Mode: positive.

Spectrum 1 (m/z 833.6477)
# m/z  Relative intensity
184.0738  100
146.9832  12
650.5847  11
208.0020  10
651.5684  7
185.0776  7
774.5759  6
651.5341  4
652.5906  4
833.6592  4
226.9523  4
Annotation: Ion formula C47H91N2NaO6P+; adduct and structure open. (p = 0.93). Retention 8.1 min.
Assigned peaks: 833.6592 C47H91N2NaO6P+ precursor; 774.5759 C44H82NNaO6P+; 146.9832 C4H4O4P+

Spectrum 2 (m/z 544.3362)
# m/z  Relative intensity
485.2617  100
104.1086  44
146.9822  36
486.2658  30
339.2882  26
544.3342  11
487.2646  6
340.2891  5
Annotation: Ion C26H52NNaO7P+, likely [M+Na]+ of C26H52NO7P; structure open. Class: Glycerophospholipids. (p = 0.97). Retention 6.0 min.
Assigned peaks: 544.3342 C26H52NNaO7P+ precursor; 485.2617 C23H43NaO7P+; 339.2882 C21H39O3+; 146.9822 C2H5NaO4P+

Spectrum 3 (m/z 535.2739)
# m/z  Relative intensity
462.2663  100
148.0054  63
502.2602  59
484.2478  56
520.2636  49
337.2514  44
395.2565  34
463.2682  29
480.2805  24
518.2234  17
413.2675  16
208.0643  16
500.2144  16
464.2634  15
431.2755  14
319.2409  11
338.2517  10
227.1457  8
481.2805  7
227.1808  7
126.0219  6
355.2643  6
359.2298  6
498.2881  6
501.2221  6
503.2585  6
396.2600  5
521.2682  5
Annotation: Not annotated. Retention 4.3 min.

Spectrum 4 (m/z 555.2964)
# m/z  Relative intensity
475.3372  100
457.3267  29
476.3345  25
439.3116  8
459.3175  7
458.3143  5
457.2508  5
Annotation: Ion C27H48NaO8S+, likely [M+Na]+ of C27H48O8S; structure open. (p = 0.94). Retention 4.8 min.
Assigned peaks: 475.3372 C27H48NaO5+; 457.3267 C27H46NaO4+

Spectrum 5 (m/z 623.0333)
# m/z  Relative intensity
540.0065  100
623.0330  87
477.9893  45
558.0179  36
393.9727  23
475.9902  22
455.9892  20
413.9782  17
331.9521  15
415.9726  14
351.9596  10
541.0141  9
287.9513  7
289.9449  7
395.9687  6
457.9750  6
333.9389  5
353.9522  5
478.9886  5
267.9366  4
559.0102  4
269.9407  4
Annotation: No confident match or formula. Retention 5.9 min.

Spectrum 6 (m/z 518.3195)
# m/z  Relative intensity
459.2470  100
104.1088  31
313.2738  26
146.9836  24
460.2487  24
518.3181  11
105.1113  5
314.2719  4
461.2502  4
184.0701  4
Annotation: [M+Na]+ of LPC 16:0, C24H50NO7P. (p = 0.95). Retention 5.9 min.
Assigned peaks: 518.3181 C24H50NNaO7P+ precursor; 459.2470 C21H41NaO7P+; 313.2738 C19H37O3+; 146.9836 C4H4O4P+

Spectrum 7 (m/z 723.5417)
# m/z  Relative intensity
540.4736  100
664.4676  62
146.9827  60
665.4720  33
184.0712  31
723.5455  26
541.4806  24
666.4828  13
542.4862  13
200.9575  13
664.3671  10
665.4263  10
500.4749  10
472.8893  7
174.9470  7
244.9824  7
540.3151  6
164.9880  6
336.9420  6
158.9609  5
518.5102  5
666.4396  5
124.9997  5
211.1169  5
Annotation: Ion C39H77N2NaO6P+, likely [M+Na]+ of C39H77N2O6P; structure open. Class: Sphingolipids. (p = 0.96). Retention 8.2 min.
Assigned peaks: 723.5455 C39H77N2NaO6P+ precursor; 666.4828 C36H70NNaO6P+; 664.4676 C36H68NNaO6P+; 540.4736 C34H63NNaO2+

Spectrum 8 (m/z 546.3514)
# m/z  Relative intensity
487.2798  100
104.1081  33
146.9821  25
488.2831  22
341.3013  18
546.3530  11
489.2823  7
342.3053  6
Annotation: [M+Na]+ of LPC 18:0, C26H54NO7P; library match, given at the level the spectrum supports. Retention 6.4 min.
Assigned peaks: 546.3530 C26H54NNaO7P+ precursor; 487.2798 C23H45NaO7P+; 146.9821 C2H5NaO4P+

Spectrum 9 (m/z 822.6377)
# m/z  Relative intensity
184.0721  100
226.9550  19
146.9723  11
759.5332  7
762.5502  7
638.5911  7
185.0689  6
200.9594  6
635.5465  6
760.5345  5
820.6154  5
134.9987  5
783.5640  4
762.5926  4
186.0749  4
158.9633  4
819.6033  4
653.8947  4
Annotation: ether phosphatidylcholine; PC O-40:5; C48H88NO7P; [M+H]+. Retention 8.4 min.
Assigned peaks: 184.0721 C5H15NO4P+; 146.9723 C3H2NO4P+•

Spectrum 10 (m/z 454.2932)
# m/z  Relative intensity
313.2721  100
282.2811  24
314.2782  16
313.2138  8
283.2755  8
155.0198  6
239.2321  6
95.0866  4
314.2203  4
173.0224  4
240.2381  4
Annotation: Lipid: LPE 16:0 (C21H44NO7P, [M+H]+). Retention 5.8 min.
Assigned peaks: 313.2721 C19H37O3+; 313.2138 C14H34O5P+

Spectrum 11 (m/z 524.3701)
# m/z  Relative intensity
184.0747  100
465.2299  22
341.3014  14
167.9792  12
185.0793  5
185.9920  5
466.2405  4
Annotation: Ion formula C26H55NO7P+; adduct and structure open. (p = 1.00). Retention 6.3 min.
Assigned peaks: 184.0747 C12H10NO+

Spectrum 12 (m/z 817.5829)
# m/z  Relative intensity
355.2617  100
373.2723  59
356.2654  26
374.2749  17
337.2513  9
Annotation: Ion formula C48H81O10+; adduct and structure open. Class: Steroids and steroid derivatives. (p = 1.00). Retention 4.9 min.
Ranked candidates for C24H40O5 [2M+H]+: cholic acid, CC(CCC(=O)O)C1CCC2C3C(O)CC4CC(O)CCC4(C)C3CC(O)C12C, p=30%; not listed, p=70%
Assigned peaks: 373.2723 C24H37O3+; 355.2617 C24H35O2+; 337.2513 C24H33O+

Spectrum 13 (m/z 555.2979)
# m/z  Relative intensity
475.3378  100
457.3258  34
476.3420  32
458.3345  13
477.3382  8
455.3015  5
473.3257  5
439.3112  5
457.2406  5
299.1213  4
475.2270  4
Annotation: Ion C27H48NaO8S+, likely [M+Na]+ of C27H48O8S; structure open. (p = 0.95). Retention 4.8 min.
Assigned peaks: 475.3378 C27H48NaO5+; 458.3345 C27H47NaO4+•

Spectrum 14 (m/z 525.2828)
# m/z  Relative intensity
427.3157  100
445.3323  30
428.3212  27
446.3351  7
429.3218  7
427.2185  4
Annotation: Ion C26H46NaO7S+, likely [M+Na]+ of C26H46O7S; structure open. (p = 0.94). Retention 5.2 min.
Assigned peaks: 427.3157 C26H44NaO3+

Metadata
Source given for the study: animalia
MS platform: maXis
Preparation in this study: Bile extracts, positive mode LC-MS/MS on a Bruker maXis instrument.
Method: positive mode LC-MS/MS, maXis
Material: bile
Dataset: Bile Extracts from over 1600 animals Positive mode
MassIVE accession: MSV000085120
